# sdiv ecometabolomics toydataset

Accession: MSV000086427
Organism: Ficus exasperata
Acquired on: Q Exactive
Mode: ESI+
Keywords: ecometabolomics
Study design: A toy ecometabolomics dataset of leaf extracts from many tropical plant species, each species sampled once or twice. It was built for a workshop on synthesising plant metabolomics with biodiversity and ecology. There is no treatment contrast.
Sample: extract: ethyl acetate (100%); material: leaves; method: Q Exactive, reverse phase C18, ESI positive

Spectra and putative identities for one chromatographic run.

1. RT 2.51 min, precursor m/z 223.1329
strong (>30%): 81.0342 [C5H5O+] 95.0496 [C6H7O+] 159.1169 [C12H15+ (CH2O2 + H2O lost)]
medium (5-30%): 67.0551 [C5H7+] 79.0549 [C6H7+] 81.0705 [C6H9+] 91.0548 [C7H7+] 93.0704 [C7H9+] 95.0860 [C7H11+] 117.0700 [C9H9+] 121.0649 [C8H9O+] 131.0856 [C10H11+ (C3H8O3 lost)] 145.1011 [C11H13+ (C2H6O3 lost)] 169.1010 [C13H13+ (3 H2O lost)] 177.1271 [C12H17O+ (CH2O2 lost)] 187.1117 [C13H15O+ (2 H2O lost)] 205.1222 [C13H17O2+ (H2O lost)] 223.1324 [C13H19O3+ (precursor)]
Result: Composition C13H19O3+; not identified further.

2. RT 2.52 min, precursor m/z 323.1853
strong (>30%): 135.0806 [C9H11O+] 305.1745 [C18H25O4+ (H2O lost)] 323.1848 [C18H27O5+ (precursor)]
medium (5-30%): 57.0344 [C3H5O+] 67.0550 [C5H7+] 79.0550 [C6H7+] 81.0705 [C6H9+] 95.0497 [C6H7O+] 97.1018 [C7H13+] 107.0496 [C7H7O+] 113.0601 [C6H9O2+] 125.0963 [C8H13O+] 137.0599 [C8H9O2+] 149.0597 [C9H9O2+] 175.0748 [C11H11O2+] 231.1375 [C15H19O2+ (C3H8O3 lost)] 249.1486 [C15H21O3+ (C3H6O2 lost)] 287.1640 [C18H23O3+ (2 H2O lost)]
Result: Likely formula C18H26O5 ([M+H]+, ion C18H27O5+).

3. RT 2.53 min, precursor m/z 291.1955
strong (>30%): 81.0706 [C6H9+] 105.0703 [C8H9+] 119.0857 [C9H11+] 131.0856 [C10H11+] 145.1012 [C11H13+] 147.0804 [C10H11O+] 273.1845 [C18H25O2+ (H2O lost)] 291.1948 [C18H27O3+ (precursor)]
medium (5-30%): 67.0551 [C5H7+] 79.0550 [C6H7+] 91.0548 [C7H7+] 93.0704 [C7H9+] 95.0861 [C7H11+] 97.1015 [C7H13+] 107.0859 [C8H11+] 117.0701 [C9H9+] 125.0962 [C8H13O+] 161.0957 [C11H13O+]
Result: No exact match. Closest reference: FA 18:2;O3 ([M+H-2H2O]+ 293.2111), shifted by -2.0157 (-H2). That gives C18H27O3+. The link is tentative.

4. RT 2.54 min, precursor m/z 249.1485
strong (>30%): 79.0550 [C6H7+] 81.0342 [C5H5O+] 107.0495 [C7H7O+] 249.1477 [C15H21O3+ (precursor)]
medium (5-30%): 67.0551 [C5H7+] 81.0707 [C6H9+] 91.0548 [C7H7+] 93.0705 [C7H9+] 95.0497 [C6H7O+] 105.0704 [C8H9+] 107.0859 [C8H11+] 117.0702 [C9H9+] 119.0860 [C9H11+] 121.0651 [C8H9O+] 129.0701 [C10H9+] 133.0649 [C9H9O+] 185.1329 [C14H17+ (CH2O2 + H2O lost)] 231.1380 [C15H19O2+ (H2O lost)]
Result: Composition C15H21O3+; not identified further. Co-elutes with 2, which gives this ion as a fragment: possibly formed in the source.

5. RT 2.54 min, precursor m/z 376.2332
strong (>30%): 55.0551 [C4H7+] 67.0551 [C5H7+] 69.0343 [C4H5O+] 79.0550 [C6H7+] 81.0341 [C5H5O+] 81.0706 [C6H9+] 83.0862 [C6H11+] 91.0548 [C7H7+] 93.0705 [C7H9+] 95.0497 [C6H7O+] 95.0862 [C7H11+] 97.1018 [C7H13+] 105.0703 [C8H9+] 107.0495 [C7H7O+] 107.0861 [C8H11+] 109.0651 [C7H9O+] 125.0961 [C8H13O+] 273.1851
Result: Likely formula C18H30O7 ([M+NH4]+, ion C18H34NO7+).

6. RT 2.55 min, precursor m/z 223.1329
strong (>30%): 67.0551 [C5H7+] 81.0342 [C5H5O+] 95.0497 [C6H7O+] 159.1169 [C12H15+ (CH2O2 + H2O lost)] 223.1327 [C13H19O3+ (precursor)]
medium (5-30%): 79.0550 [C6H7+] 81.0706 [C6H9+] 91.0547 [C7H7+] 93.0704 [C7H9+] 95.0861 [C7H11+] 117.0702 [C9H9+] 121.0651 [C8H9O+] 131.0856 [C10H11+ (C3H8O3 lost)] 145.1013 [C11H13+ (C2H6O3 lost)] 169.1012 [C13H13+ (3 H2O lost)] 177.1270 [C12H17O+ (CH2O2 lost)] 187.1119 [C13H15O+ (2 H2O lost)] 205.1219 [C13H17O2+ (H2O lost)]
Result: Composition C13H19O3+; not identified further.

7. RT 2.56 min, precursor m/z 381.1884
strong (>30%): 207.0992 [C10H16NaO3+] 347.1825 381.1884 [C18H30NaO7+ (precursor)]
medium (5-30%): 221.0788 [C10H14NaO4+] 263.1246 [C13H20NaO4+] 331.1885 335.1472 [C16H24NaO6+ (C2H6O lost)]
weak (<5%): 149.0574 [C7H10NaO2+] 193.0840 [C9H14NaO3+] 221.1151 [C11H18NaO3+] 233.1155 [C12H18NaO3+] 249.1085 [C12H18NaO4+] 251.1218 259.1299 [C14H20NaO3+] 277.1403 [C14H22NaO4+] 317.1362 329.1733 362.9201
Result: Likely formula C18H30O7 ([M+Na]+, ion C18H30NaO7+).

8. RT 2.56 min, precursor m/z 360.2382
strong (>30%): 67.0551 [C5H7+] 79.0549 [C6H7+] 81.0706 [C6H9+] 83.0498 [C5H7O+] 91.0547 [C7H7+] 93.0705 [C7H9+] 95.0497 [C6H7O+] 95.0857 [C7H11+] 105.0703 [C8H9+] 107.0857 [C8H11+] 109.0651 [C7H9O+] 119.0858 [C9H11+] 125.0964 [C8H13O+] 291.1955
medium (5-30%): 121.1013 [C9H13+] 131.0856 [C10H11+] 137.0960 [C9H13O+] 273.1851
Result: Likely formula C18H30O6 ([M+NH4]+, ion C18H34NO6+).

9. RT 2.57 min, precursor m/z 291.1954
strong (>30%): 81.0706 [C6H9+] 93.0704 [C7H9+] 105.0703 [C8H9+] 119.0858 [C9H11+] 131.0856 [C10H11+] 145.1010 [C11H13+] 273.1845 [C18H25O2+ (H2O lost)] 291.1948 [C18H27O3+ (precursor)]
medium (5-30%): 67.0550 [C5H7+] 79.0550 [C6H7+] 91.0547 [C7H7+] 95.0498 [C6H7O+] 95.0859 [C7H11+] 107.0860 [C8H11+] 117.0700 [C9H9+] 133.1014 [C10H13+] 135.0804 [C9H11O+] 147.0807 [C10H11O+]
Result: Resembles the [M+H-2H2O]+ spectrum of FA 18:2;O3 (m/z 293.2111); the precursor differs by -H2. That gives C18H27O3+. The formula is firmer than the structure.

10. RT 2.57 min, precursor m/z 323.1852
strong (>30%): 67.0551 [C5H7+] 69.0343 [C4H5O+] 79.0549 [C6H7+] 81.0706 [C6H9+] 91.0547 [C7H7+] 93.0704 [C7H9+] 95.0497 [C6H7O+] 95.0861 [C7H11+] 105.0700 [C8H9+] 109.0650 [C7H9O+] 119.0859 [C9H11+] 121.0650 [C8H9O+] 135.0805 [C9H11O+] 137.0959 [C9H13O+] 151.0754 [C9H11O2+] 287.1632 [C18H23O3+ (2 H2O lost)] 305.1743 [C18H25O4+ (H2O lost)] 323.1839 [C18H27O5+ (precursor)]
Result: Composition C18H27O5+; not identified further.

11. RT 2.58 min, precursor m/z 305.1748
strong (>30%): 69.0343 [C4H5O+] 95.0860 [C7H11+] 121.0651 [C8H9O+] 149.0598 [C9H9O2+] 287.1639 [C18H23O3+ (H2O lost)] 305.1748 [C18H25O4+ (precursor)]
medium (5-30%): 67.0550 [C5H7+] 79.0549 [C6H7+] 81.0706 [C6H9+] 91.0548 [C7H7+] 93.0705 [C7H9+] 95.0497 [C6H7O+] 105.0702 [C8H9+] 119.0859 [C9H11+] 131.0856 [C10H11+] 137.0960 [C9H13O+] 147.0804 [C10H11O+] 259.1695 [C17H23O2+ (CH2O2 lost)]
Result: Composition C18H25O4+; not identified further. May be an in-source fragment of 10.

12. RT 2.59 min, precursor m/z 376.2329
strong (>30%): 67.0551 [C5H7+] 79.0549 [C6H7+] 81.0706 [C6H9+] 93.0704 [C7H9+] 109.0652 [C7H9O+]
medium (5-30%): 69.0707 [C5H9+] 81.0341 [C5H5O+] 91.0549 [C7H7+] 95.0497 [C6H7O+] 95.0862 [C7H11+] 105.0704 [C8H9+] 107.0494 [C7H7O+] 107.0857 [C8H11+] 117.0703 [C9H9+] 119.0858 [C9H11+] 131.0857 [C10H11+] 133.1010 [C10H13+] 145.1011 [C11H13+]
Result: Likely formula C18H30O7 ([M+NH4]+, ion C18H34NO7+).

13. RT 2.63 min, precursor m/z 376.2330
strong (>30%): 67.0551 [C5H7+] 79.0549 [C6H7+] 81.0342 [C5H5O+] 81.0706 [C6H9+] 91.0548 [C7H7+] 93.0705 [C7H9+] 95.0497 [C6H7O+] 95.0862 [C7H11+] 109.0653 [C7H9O+]
medium (5-30%): 83.0861 [C6H11+] 105.0703 [C8H9+] 107.0492 [C7H7O+] 107.0861 [C8H11+] 117.0702 [C9H9+] 119.0858 [C9H11+] 131.0858 [C10H11+] 145.1010 [C11H13+] 159.1169 [C12H15+]
Result: Likely formula C18H30O7 ([M+NH4]+, ion C18H34NO7+).

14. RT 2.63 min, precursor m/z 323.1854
strong (>30%): 67.0550 [C5H7+] 69.0343 [C4H5O+] 79.0549 [C6H7+] 81.0706 [C6H9+] 91.0546 [C7H7+] 93.0704 [C7H9+] 95.0498 [C6H7O+] 95.0860 [C7H11+] 105.0703 [C8H9+] 107.0495 [C7H7O+] 109.0652 [C7H9O+] 109.1018 [C8H13+] 119.0860 [C9H11+] 121.0653 [C8H9O+] 137.0961 [C9H13O+] 287.1640 [C18H23O3+ (2 H2O lost)] 305.1748 [C18H25O4+ (H2O lost)] 323.1844 [C18H27O5+ (precursor)]
Result: Composition C18H27O5+; not identified further.

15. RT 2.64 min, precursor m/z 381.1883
strong (>30%): 381.1898 [C18H30NaO7+ (precursor)]
medium (5-30%): 207.0991 [C10H16NaO3+] 279.1190 [C13H20NaO5+] 331.1880 347.1840
weak (<5%): 110.0951 135.0799 161.0579 [C8H10NaO2+] 221.0780 [C10H14NaO4+] 221.1136 [C11H18NaO3+] 233.1162 [C12H18NaO3+] 247.0853 249.1087 [C12H18NaO4+] 261.1096 [C13H18NaO4+] 263.1241 [C13H20NaO4+] 277.1441 291.1565 [C15H24NaO4+ (C3H6O3 lost)] 335.1461 [C16H24NaO6+ (C2H6O lost)]
Result: Likely formula C18H30O7 ([M+Na]+, ion C18H30NaO7+).

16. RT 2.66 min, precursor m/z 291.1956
strong (>30%): 81.0704 [C6H9+] 91.0546 [C7H7+] 93.0702 [C7H9+] 105.0700 [C8H9+] 109.0649 [C7H9O+] 119.0856 [C9H11+] 131.0854 [C10H11+] 145.1010 [C11H13+] 273.1841 [C18H25O2+ (H2O lost)] 291.1937 [C18H27O3+ (precursor)]
medium (5-30%): 67.0549 [C5H7+] 69.0705 [C5H9+] 79.0548 [C6H7+] 95.0858 [C7H11+] 107.0856 [C8H11+] 121.1013 [C9H13+] 133.1007 [C10H13+] 135.0804 [C9H11O+]
Result: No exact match. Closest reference: FA 18:2;O3 ([M+H-2H2O]+ 293.2111), shifted by -2.0157 (-H2). That gives C18H27O3+. Treat the relationship as a lead only.

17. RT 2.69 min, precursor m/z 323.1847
strong (>30%): 81.0704 [C6H9+] 135.0803 [C9H11O+] 305.1742 [C18H25O4+ (H2O lost)] 323.1839 [C18H27O5+ (precursor)]
medium (5-30%): 55.0551 [C4H7+] 67.0549 [C5H7+] 79.0549 [C6H7+] 91.0547 [C7H7+] 93.0703 [C7H9+] 95.0496 [C6H7O+] 95.0859 [C7H11+] 107.0492 [C7H7O+] 107.0859 [C8H11+] 109.0652 [C7H9O+] 119.0856 [C9H11+] 121.0650 [C8H9O+] 151.0750 [C9H11O2+] 287.1637 [C18H23O3+ (2 H2O lost)]
Result: Composition C18H27O5+; not identified further.

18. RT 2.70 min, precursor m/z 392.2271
strong (>30%): 55.0551 [C4H7+] 67.0550 [C5H7+] 69.0706 [C5H9+] 79.0548 [C6H7+] 81.0340 [C5H5O+] 81.0704 [C6H9+] 91.0547 [C7H7+] 93.0703 [C7H9+] 95.0495 [C6H7O+] 95.0859 [C7H11+] 105.0699 [C8H9+]
medium (5-30%): 69.0342 [C4H5O+] 83.0497 [C5H7O+] 97.0651 [C6H9O+] 107.0857 [C8H11+] 109.0649 [C7H9O+] 119.0856 [C9H11+] 131.0854 [C10H11+]
Result: Likely formula C18H30O8 ([M+NH4]+, ion C18H34NO8+).

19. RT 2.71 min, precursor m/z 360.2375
strong (>30%): 67.0550 [C5H7+] 79.0548 [C6H7+] 81.0704 [C6H9+] 91.0547 [C7H7+] 93.0703 [C7H9+] 95.0495 [C6H7O+] 95.0860 [C7H11+] 97.0652 [C6H9O+] 105.0700 [C8H9+] 107.0858 [C8H11+] 109.1013 [C8H13+] 119.0855 [C9H11+]
medium (5-30%): 55.0551 [C4H7+] 57.0344 [C3H5O+] 81.0341 [C5H5O+] 97.1015 [C7H13+] 137.0959 [C9H13O+] 173.1172 [C9H17O3+]
Result: Likely formula C18H30O6 ([M+NH4]+, ion C18H34NO6+).

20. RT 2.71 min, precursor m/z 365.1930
strong (>30%): 207.0988 [C10H16NaO3+] 365.1926 [C18H30NaO6+ (precursor)]
medium (5-30%): 135.0412 [C6H8NaO2+] 193.0838 [C9H14NaO3+] 195.0988 [C9H16NaO3+] 205.0831 [C10H14NaO3+] 234.1221 251.1245 [C12H20NaO4+] 277.1402 [C14H22NaO4+ (C4H8O2 lost)] 278.1482 319.1522 [C16H24NaO5+ (C2H6O lost)]
weak (<5%): 82.0029 93.0314 [C4H6NaO+] 147.0779 [C8H12NaO+] 165.0886 [C8H14NaO2+] 166.0966 261.1456 [C14H22NaO3+] 347.1833 [C18H28NaO5+ (H2O lost)]
Result: Likely formula C18H30O6 ([M+Na]+, ion C18H30NaO6+).

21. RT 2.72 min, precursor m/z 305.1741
strong (>30%): 121.0647 [C8H9O+] 287.1637 [C18H23O3+ (H2O lost)] 305.1740 [C18H25O4+ (precursor)]
medium (5-30%): 67.0549 [C5H7+] 69.0341 79.0550 [C6H7+] 81.0704 [C6H9+] 91.0546 [C7H7+] 93.0701 [C7H9+] 95.0497 [C6H7O+] 95.0858 [C7H11+] 105.0700 [C8H9+] 113.0599 119.0856 [C9H11+] 131.0853 [C10H11+] 147.0802 [C10H11O+] 149.0591 [C9H9O2+] 269.1529 [C18H21O2+ (2 H2O lost)]
Result: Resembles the [M+H-H2O]+ spectrum of 12,15-dihydroxy-7-methyl-8-oxabicyclo[11.3.0]hexadeca-2,10-dien-9-one (CC1CCCC=CC2CC(O)CC2C(O)C=CC(=O)O1, m/z 263.1642); the precursor differs by +C2H2O. That gives C18H25O4+. The link is tentative. Possibly an in-source product of 17.

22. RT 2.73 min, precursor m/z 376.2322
strong (>30%): 57.0343 [C3H5O+] 67.0549 [C5H7+] 79.0548 [C6H7+] 81.0704 [C6H9+] 91.0546 [C7H7+] 93.0702 [C7H9+] 95.0495 [C6H7O+] 95.0858 [C7H11+] 97.0650 [C6H9O+] 97.1015 [C7H13+] 125.0961 [C8H13O+]
medium (5-30%): 55.0550 [C4H7+] 83.0496 [C5H7O+] 105.0703 [C8H9+] 107.0858 [C8H11+] 109.0649 [C7H9O+] 119.0855 [C9H11+] 121.1014 [C9H13+]
Result: Likely formula C18H30O7 ([M+NH4]+, ion C18H34NO7+).

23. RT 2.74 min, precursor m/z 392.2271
strong (>30%): 55.0549 [C4H7+] 67.0549 [C5H7+] 69.0340 [C4H5O+] 69.0707 [C5H9+] 79.0549 [C6H7+] 81.0340 [C5H5O+] 81.0704 [C6H9+] 91.0546 [C7H7+] 93.0703 [C7H9+] 95.0494 [C6H7O+] 95.0859 [C7H11+] 105.0704 [C8H9+] 109.0650 [C7H9O+] 119.0853 [C9H11+]
medium (5-30%): 57.0342 [C3H5O+] 71.0496 [C4H7O+] 83.0495 [C5H7O+] 107.0494 [C7H7O+]
Result: Likely formula C18H30O8 ([M+NH4]+, ion C18H34NO8+).

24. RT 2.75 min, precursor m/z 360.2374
strong (>30%): 67.0550 [C5H7+] 69.0342 [C4H5O+] 69.0706 [C5H9+] 79.0548 [C6H7+] 81.0339 [C5H5O+] 81.0705 [C6H9+] 83.0496 [C5H7O+] 91.0546 [C7H7+] 93.0703 [C7H9+] 95.0495 [C6H7O+] 95.0859 [C7H11+] 97.0651 [C6H9O+] 105.0702 [C8H9+] 107.0858 [C8H11+] 109.1014 [C8H13+] 119.0857 [C9H11+] 137.0955 [C9H13O+] 173.1164 [C9H17O3+]
Result: Likely formula C18H30O6 ([M+NH4]+, ion C18H34NO6+).

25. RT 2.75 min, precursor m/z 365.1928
strong (>30%): 207.0984 [C10H16NaO3+] 365.1929 [C18H30NaO6+ (precursor)]
medium (5-30%): 135.0417 [C6H8NaO2+] 164.0805 193.0836 [C9H14NaO3+] 195.0975 [C9H16NaO3+] 278.1493 319.1513 [C16H24NaO5+ (C2H6O lost)]
weak (<5%): 82.0030 93.0315 [C4H6NaO+] 95.0106 [C3H4NaO2+] 177.0877 [C9H14NaO2+] 205.0832 [C10H14NaO3+] 221.1152 [C11H18NaO3+] 222.1221 251.1253 [C12H20NaO4+] 289.1411 347.1816 [C18H28NaO5+ (H2O lost)]
Result: Likely formula C18H30O6 ([M+Na]+, ion C18H30NaO6+).

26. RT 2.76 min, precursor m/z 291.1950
strong (>30%): 81.0705 [C6H9+] 93.0702 [C7H9+] 119.0856 [C9H11+] 273.1843 [C18H25O2+ (H2O lost)] 291.1944 [C18H27O3+ (precursor)]
medium (5-30%): 67.0550 [C5H7+] 79.0548 [C6H7+] 91.0546 [C7H7+] 105.0702 [C8H9+] 107.0859 [C8H11+] 109.0649 [C7H9O+] 125.0965 [C8H13O+] 131.0856 [C10H11+] 133.1011 [C10H13+] 135.0805 [C9H11O+] 145.1010 [C11H13+] 149.0961 [C10H13O+] 161.0961 [C11H13O+]
Result: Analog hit: FA 18:2;O3 | [M+H-2H2O]+ | delta -2.0157 | -H2. That gives C18H27O3+. The formula is firmer than the structure.

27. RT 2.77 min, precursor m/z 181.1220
strong (>30%): 181.1219 [C11H17O2+ (precursor)]
medium (5-30%): 95.0859 [C7H11+ (C4H6O2 lost)] 107.0857 [C8H11+ (C3H6O2 lost)] 121.1012 [C9H13+ (C2H4O2 lost)] 135.1166 [C10H15+ (CH2O2 lost)] 145.1009 [C11H13+ (2 H2O lost)] 163.1114 [C11H15O+ (H2O lost)]
weak (<5%): 59.0499 [C3H7O+] 79.0548 [C6H7+] 81.0704 [C6H9+] 84.9602 93.0703 [C7H9+ (C4H8O2 lost)] 116.9720 119.0856 [C9H11+ (C2H6O2 lost)] 123.0804 [C8H11O+ (C3H6O lost)] 125.0597 [C7H9O2+ (C4H8 lost)] 139.0751 [C8H11O2+ (C3H6 lost)] 153.1274 [C10H17O+ (CO lost)]
Result: [M+H]+ of Dihydroactinidiolide (C11H16O2); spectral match. CC1(C)CCCC2(C)OC(=O)C=C12

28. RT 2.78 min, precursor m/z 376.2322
strong (>30%): 55.0551 [C4H7+] 67.0550 [C5H7+] 79.0548 [C6H7+] 81.0704 [C6H9+] 83.0497 [C5H7O+] 91.0547 [C7H7+] 93.0703 [C7H9+] 95.0495 [C6H7O+] 95.0860 [C7H11+] 97.1014 [C7H13+] 105.0698 [C8H9+] 107.0857 [C8H11+] 109.0648 [C7H9O+] 119.0853 [C9H11+] 121.1012 [C9H13+] 125.0960 [C8H13O+] 189.1115 [C9H17O4+]
medium (5-30%): 69.0706 [C5H9+]
Result: Composition C18H34NO7+; not identified further.

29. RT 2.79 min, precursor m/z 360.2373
strong (>30%): 67.0549 [C5H7+] 69.0706 [C5H9+] 79.0548 [C6H7+] 81.0340 [C5H5O+] 81.0704 [C6H9+] 91.0546 [C7H7+] 93.0702 [C7H9+] 95.0495 [C6H7O+] 95.0860 [C7H11+] 97.0652 [C6H9O+] 97.1017 [C7H13+] 105.0700 [C8H9+] 107.0495 [C7H7O+] 107.0856 [C8H11+] 109.1014 [C8H13+] 119.0855 [C9H11+] 137.0959 [C9H13O+] 291.1951
Result: Likely formula C18H30O6 ([M+NH4]+, ion C18H34NO6+).
